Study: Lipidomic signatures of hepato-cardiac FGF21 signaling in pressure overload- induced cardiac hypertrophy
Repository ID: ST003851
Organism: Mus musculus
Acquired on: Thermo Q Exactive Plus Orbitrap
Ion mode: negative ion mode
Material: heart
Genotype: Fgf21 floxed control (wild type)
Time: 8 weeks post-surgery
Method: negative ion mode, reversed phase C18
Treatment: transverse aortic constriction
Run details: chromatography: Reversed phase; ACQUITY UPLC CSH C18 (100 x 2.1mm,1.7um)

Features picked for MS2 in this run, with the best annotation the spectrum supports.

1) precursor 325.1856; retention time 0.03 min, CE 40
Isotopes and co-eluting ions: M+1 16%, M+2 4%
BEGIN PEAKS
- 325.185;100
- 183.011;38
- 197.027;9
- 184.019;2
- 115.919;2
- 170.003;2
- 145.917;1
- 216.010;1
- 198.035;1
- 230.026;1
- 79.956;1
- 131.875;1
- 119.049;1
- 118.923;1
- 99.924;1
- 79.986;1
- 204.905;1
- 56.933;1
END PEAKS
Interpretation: Likely formula C18H30O3S ([M-H]-, ion C18H29O3S-). Likely class: Benzene and substituted derivatives.
Fragment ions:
- 325.185: C18H29O3S- precursor
- 197.027: C9H9O3S-
- 183.011: C8H7O3S-
Ranked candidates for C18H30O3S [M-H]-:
- 4-dodecan-3-ylbenzenesulfonic acid, CCCCCCCCCC(CC)c1ccc(S(=O)(=O)O)cc1 (0.14)
- 4-dodecan-6-ylbenzenesulfonic acid, CCCCCCC(CCCCC)c1ccc(S(=O)(=O)O)cc1 (0.07)
- 3-dodecan-3-ylbenzenesulfonic acid, CCCCCCCCCC(CC)c1cccc(S(=O)(=O)O)c1 (0.05)
- 4-dodecan-2-ylbenzenesulfonic acid, CCCCCCCCCCC(C)c1ccc(S(=O)(=O)O)cc1 (0.05)
- other (0.69)

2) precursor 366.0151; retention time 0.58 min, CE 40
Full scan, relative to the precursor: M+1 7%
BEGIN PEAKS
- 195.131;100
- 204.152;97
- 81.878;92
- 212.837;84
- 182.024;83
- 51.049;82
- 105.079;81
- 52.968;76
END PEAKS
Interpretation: Not annotated.

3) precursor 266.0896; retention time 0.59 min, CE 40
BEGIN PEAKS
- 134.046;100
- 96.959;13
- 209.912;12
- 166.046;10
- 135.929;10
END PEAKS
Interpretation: Likely formula C10H13N5O4 ([M-H]-, ion C10H12N5O4-).
Fragment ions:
- 134.046: C4H8NO4-
Ranked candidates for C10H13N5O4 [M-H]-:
- Adenosine, Nc1ncnc2c1ncn2C1OC(CO)C(O)C1O (0.32)
- 2-(hydroxymethyl)-5-(2-imino-1H-purin-9-yl)oxolane-3,4-diol, N=c1nc2c(c[nH]1)ncn2C1OC(CO)C(O)C1O (0.08)
- Nc1nncc2c1ncn2C1OC(CO)C(O)C1O (0.05)
- other (0.55)
